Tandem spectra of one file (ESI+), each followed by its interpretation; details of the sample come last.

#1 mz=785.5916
81.0700[4]|95.0855[4] "C7H11+"|121.1010[4]|135.1168[6] "C10H15+"|147.1165[4]|149.1322[4]|161.1321[5] "C12H17+"|163.1478[3]|175.1484[5] "C13H19+"|195.1377[5] "C12H19O2+"|215.1798[8] "C16H23+"|221.1539[6] "C14H21O2+"|229.1953[3]|243.2106[5] "C18H27+"|321.2574[6] "C24H33+"|339.2681[13] "C24H35O+"|357.2788[100] "C24H37O2+"|358.2822[12]
Result: The ion is C48H81O8+. Class: Steroids and steroid derivatives. RT 5.8 min.
Chance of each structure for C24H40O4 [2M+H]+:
  Deoxycholic acid, CC(CCC(=O)O)C1CCC2C3CCC4CC(O)CCC4(C)C3CC(O)C12C (0.30)
  ChenoDeoxyCholic acid, CC(CCC(=O)O)C1CCC2C3C(O)CC4CC(O)CCC4(C)C3CCC12C (0.13)
  Hyodeoxycholic acid, CC(CCC(=O)O)C1CCC2C3CC(O)C4CC(O)CCC4(C)C3CCC12C (0.05)
  CC(CCC(=O)O)C1CCC2C3CCC4CC(O)CCC4(C)C3C(O)CC12C (0.04)
  1beta,3alpha-Dihydroxy-5beta-cholan-24-oic Acid, CC(CCC(=O)O)C1CCC2C3CCC4CC(O)CC(O)C4(C)C3CCC12C (0.03)
  other (0.45)

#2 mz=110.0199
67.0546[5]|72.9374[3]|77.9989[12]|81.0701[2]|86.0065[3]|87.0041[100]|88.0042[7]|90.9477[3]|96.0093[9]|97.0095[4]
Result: No confident match or formula. RT 5.8 min.

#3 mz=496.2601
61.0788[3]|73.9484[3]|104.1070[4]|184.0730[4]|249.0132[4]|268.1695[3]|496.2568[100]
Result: Not annotated. RT 5.9 min.

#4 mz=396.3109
60.0812[12] "C3H10N+"|69.0701[4]|71.0855[4]|74.0621[2]|81.0701[4] "C6H9+"|85.0285[100] "C4H5O2+"|95.0861[3]|107.0854[4]|119.0856[3]|145.1007[3]|147.1159[4]|159.1171[4]|175.1487[3]|225.1657[3]|235.1714[3]|336.3726[3]|396.3107[42] "precursor"
Result: The ion is C23H42NO4+. Class: Fatty Acyls. RT 5.9 min.

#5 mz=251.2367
55.0548[16] "C4H7+"|67.0545[32] "C5H7+"|69.0702[30] "C5H9+"|81.0700[81] "C6H9+"|83.0857[36] "C6H11+"|93.0699[8] "C7H9+"|95.0855[100] "C7H11+"|97.0651[6] "C6H9O+"|97.1011[31] "C7H13+"|107.0857[7] "C8H11+"|109.1015[49] "C8H13+"|121.1013[7] "C9H13+"|123.1169[29] "C9H15+"|135.1169[14] "C10H15+"|137.1326[18] "C10H17+"|149.1329[6] "C11H17+"|233.2258[22] "C17H29+"|251.2369[94] "precursor"
Result: The ion is C17H31O+. RT 6.0 min.

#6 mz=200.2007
57.0703[6] "C4H9+"|71.0858[4] "C5H11+"|74.0603[2] "C3H8NO+"|74.0967[11] "C4H12N+"|83.0857[1] "C6H11+"|88.0758[17] "C4H10NO+"|100.0756[2] "C5H10NO+"|102.0912[10] "C5H12NO+"|106.0659[1]|116.1072[1] "C6H14NO+"|117.9595[6]|135.9699[2]|155.9745[2]|200.2007[100] "precursor"
Result: Likely formula C12H25NO ([M+H]+, ion C12H26NO+). Class: Fatty Acyls. RT 6.0 min.
Chance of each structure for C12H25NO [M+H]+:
  N,N-diethyloctanamide, CCCCCCCC(=O)N(CC)CC (0.09)
  Dodecanamide, CCCCCCCCCCCC(N)=O (0.07)
  other (0.84)

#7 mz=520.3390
60.0812[6] "C3H10N+"|66.9647[1]|86.0965[18] "C5H12N+"|95.0852[1]|104.1069[81] "C5H14NO+"|124.9997[3]|184.0732[100] "C5H15NO4P+"|266.7324[1]|432.2061[1]|502.3287[5] "C26H49NO6P+"|520.3394[7] "precursor"
Result: [M+H]+ of LPC 18:2, C26H50NO7P (rule-based lipid annotation). RT 6.0 min.

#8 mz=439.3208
95.0855[53] "C7H11+"|107.0854[32] "C8H11+"|119.0856[40] "C9H11+"|121.1012[40] "C9H13+"|145.1012[37] "C11H13+"|147.1169[29] "C11H15+"|159.1167[39] "C12H15+"|161.1323[44] "C12H17+"|173.1324[29] "C13H17+"|175.1481[40] "C13H19+"|185.1326[51] "C14H17+"|187.1478[72] "C14H19+"|189.1638[30] "C14H21+"|199.1482[28] "C15H19+"|231.1377[46] "C15H19O2+"|233.1538[52]|421.3082[28]|439.3206[100] "precursor"
Result: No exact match. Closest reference: 3-Hydroxy-11-ursen-28,13-olide, CC1CCC23CCC4(C)C5(C)CCC6C(C)(C)C(O)CCC6(C)C5C=CC4(OC2=O)C3C1C ([M+H-H2O]+ 437.3414), shifted by +1.9793 (+O -CH2). Ion formula C29H43O3+. The scaffold is a hypothesis. RT 6.1 min.

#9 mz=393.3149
81.0701[22] "C6H9+"|95.0854[21] "C7H11+"|107.0853[26] "C8H11+"|109.1012[28] "C8H13+"|119.0853[22] "C9H11+"|121.1010[24] "C9H13+"|145.1011[21] "C11H13+"|147.1169[24] "C11H15+"|149.1324[20] "C11H17+"|161.1323[21] "C12H17+"|163.1481[38] "C12H19+"|173.1326[15] "C13H17+"|185.1321[21] "C14H17+"|253.1959[22] "C19H25+"|267.2098[18] "C20H27+"|293.2258[37] "C22H29+"|375.3030[33] "C28H39+"|393.3149[100] "precursor"
Result: The ion is C28H41O+. RT 6.1 min.

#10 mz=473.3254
95.0855[29] "C7H11+"|107.0854[17] "C8H11+"|111.0805[23] "C7H11O+"|119.0856[21] "C9H11+"|121.1012[37] "C9H13+"|133.1010[23] "C10H13+"|147.1166[17] "C11H15+"|149.1325[29] "C11H17+"|161.1325[17] "C12H17+"|173.1322[24] "C13H17+"|175.1479[78] "C13H19+"|177.1637[59] "C13H21+"|187.1491[22]|189.1636[30] "C14H21+"|193.1586[100] "C13H21O+"|233.1539[18] "C15H21O2+"|391.2984[23] "C28H39O+"|409.3108[48] "C28H41O2+"
Result: Level 3: related to the [M+H]+ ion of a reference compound, C=C(C)C1CCC2(C(=O)O)CCC3(C)C(CCC4C5(C)CCC(=O)C(C)(C)C5C(O)CC43C)C12, with +O -CH2 (+1.9793 Da). Ion C29H45O5+, neutral C29H44O5. The scaffold is a hypothesis. RT 6.1 min.

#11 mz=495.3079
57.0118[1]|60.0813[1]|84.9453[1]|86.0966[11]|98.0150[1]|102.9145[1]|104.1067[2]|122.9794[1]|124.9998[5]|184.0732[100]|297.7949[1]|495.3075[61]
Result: Not annotated. RT 6.2 min.

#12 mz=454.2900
57.0339[3]|57.0703[8] "C4H9+"|62.0605[28] "C2H8NO+"|67.0543[4]|71.0858[17] "C5H11+"|85.1010[4] "C6H13+"|95.0854[7] "C7H11+"|98.9841[7] "H4O4P+"|109.1013[4]|145.1003[4] "C11H13+"|155.0107[30] "C3H8O5P+"|244.8404[3]|282.2786[12] "C18H36NO+"|313.2733[100] "C19H37O3+"|314.2768[12]|364.1012[4]|387.2410[3]|433.2143[3]
Result: [M+H]+ of LPE 16:0, C21H44NO7P (rule-based lipid annotation). The spectrum gives chain length, not branching or attachment site. RT 6.2 min.

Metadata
Source: Mus musculus
Acquired on: Q Exactive
Preparation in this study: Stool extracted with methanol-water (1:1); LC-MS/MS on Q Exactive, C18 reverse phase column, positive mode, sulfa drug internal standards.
Material: stool
Method: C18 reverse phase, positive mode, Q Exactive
Time: surgery
Sleep: ad libitum
Latitude and longitude as deposited: 42.06 N, 87.67 W
Strain: C57BL/6N
Extract: methanol-water (1:1)
Treatment: BBS (control)
Project: ONR Primary - Stool
MassIVE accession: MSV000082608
